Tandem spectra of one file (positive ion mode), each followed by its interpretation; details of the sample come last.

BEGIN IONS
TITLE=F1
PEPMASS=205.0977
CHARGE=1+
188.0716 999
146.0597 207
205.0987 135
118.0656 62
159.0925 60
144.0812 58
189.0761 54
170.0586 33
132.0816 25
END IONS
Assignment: C11H12N2O2, seen as [M+H]+. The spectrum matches Tryptophan, NC(Cc1c[nH]c2ccccc12)C(=O)O (MSI level 2). The spectrum does not separate it from O=C(O)CNCc1c[nH]c2ccccc12. Belongs to Organoheterocyclic compounds > Indoles and derivatives. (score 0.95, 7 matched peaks). It comes off at 0.9 min.
Fragment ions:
118.0656 = C8H8N+
132.0816 = C9H10N+
144.0812 = C10H10N+
146.0597 = C9H8NO+
159.0925 = C10H11N2+
188.0716 = C11H10NO2+
205.0987 = precursor

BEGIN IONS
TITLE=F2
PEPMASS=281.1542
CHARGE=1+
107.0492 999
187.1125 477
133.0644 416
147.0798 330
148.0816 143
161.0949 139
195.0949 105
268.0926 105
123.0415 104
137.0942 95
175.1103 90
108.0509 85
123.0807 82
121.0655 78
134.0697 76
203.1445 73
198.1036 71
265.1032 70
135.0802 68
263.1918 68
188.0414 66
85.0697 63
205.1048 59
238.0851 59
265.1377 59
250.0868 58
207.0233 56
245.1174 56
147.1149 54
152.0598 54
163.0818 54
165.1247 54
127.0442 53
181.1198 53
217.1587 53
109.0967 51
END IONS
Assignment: The ion is C19H21O2+. It comes off at 3.0 min.
Fragment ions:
107.0492 = C7H7O+
121.0655 = C8H9O+
123.0807 = C8H11O+
133.0644 = C9H9O+
135.0802 = C9H11O+
147.0798 = C10H11O+
187.1125 = C13H15O+

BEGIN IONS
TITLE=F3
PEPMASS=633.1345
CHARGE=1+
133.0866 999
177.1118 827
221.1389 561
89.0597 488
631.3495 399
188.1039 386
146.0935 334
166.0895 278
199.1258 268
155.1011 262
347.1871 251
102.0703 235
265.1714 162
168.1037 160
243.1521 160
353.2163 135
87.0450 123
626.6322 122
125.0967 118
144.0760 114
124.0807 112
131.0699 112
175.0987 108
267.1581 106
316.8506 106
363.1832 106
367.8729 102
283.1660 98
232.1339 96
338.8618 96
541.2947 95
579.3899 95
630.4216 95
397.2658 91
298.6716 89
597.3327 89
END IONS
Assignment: Formula C21H22F2N8O13 ([M+H]+), rings plus double bonds: 14. No structure assigned. It comes off at 4.1 min.
Fragment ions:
87.0450 = C4H7O2+
89.0597 = C4H9O2+
125.0967 = C8H13O+
131.0699 = C6H11O3+
133.0866 = C6H13O3+
146.0935 = C5H12N3O2+
168.1037 = C6H15FNO3+
177.1118 = C8H17O4+
188.1039 = C7H14N3O3+

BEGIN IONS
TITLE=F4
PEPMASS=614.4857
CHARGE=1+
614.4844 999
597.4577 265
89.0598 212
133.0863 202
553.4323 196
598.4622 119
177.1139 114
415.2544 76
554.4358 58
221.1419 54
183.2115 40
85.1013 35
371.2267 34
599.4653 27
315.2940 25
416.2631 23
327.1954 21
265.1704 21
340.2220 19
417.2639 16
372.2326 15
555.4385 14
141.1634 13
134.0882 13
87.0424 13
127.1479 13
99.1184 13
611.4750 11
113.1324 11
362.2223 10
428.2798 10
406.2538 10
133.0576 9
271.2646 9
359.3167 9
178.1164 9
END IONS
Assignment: The ion is C31H68NO10+. Class: Organooxygen compounds. It comes off at 6.6 min.
Fragment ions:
85.1013 = C6H13+
89.0598 = C4H9O2+
113.1324 = C8H17+
127.1479 = C9H19+
133.0863 = C6H13O3+
141.1634 = C10H21+
183.2115 = C13H27+
221.1419 = C13H19NO2+•
415.2544 = C18H39O10+
553.4323 = C29H61O9+
597.4577 = C31H65O10+
614.4844 = precursor

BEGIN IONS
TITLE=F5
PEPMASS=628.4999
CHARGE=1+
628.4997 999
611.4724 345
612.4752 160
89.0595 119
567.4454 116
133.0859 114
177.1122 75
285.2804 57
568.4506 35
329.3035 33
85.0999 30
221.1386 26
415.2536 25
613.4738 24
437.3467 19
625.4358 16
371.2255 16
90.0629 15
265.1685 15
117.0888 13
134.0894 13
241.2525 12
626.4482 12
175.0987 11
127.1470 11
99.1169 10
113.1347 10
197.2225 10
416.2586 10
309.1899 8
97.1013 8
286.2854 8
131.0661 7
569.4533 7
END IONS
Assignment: Likely formula C32H66O10 ([M+NH4]+, ion C32H70NO10+). Class: Organooxygen compounds. It comes off at 7.1 min.
Structure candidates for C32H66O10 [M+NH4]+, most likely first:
CCCCCCCCCCCCCCOCCOCCOCCOCCOCCOCCOCCOCCOCCO: 0.47
none of these: 0.53
Fragment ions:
89.0595 = C4H9O2+
133.0859 = C6H13O3+
177.1122 = C8H17O4+
221.1386 = C10H21O5+
415.2536 = C18H39O10+
437.3467 = C23H49O7+
567.4454 = C30H63O9+
611.4724 = C32H67O10+
628.4997 = precursor
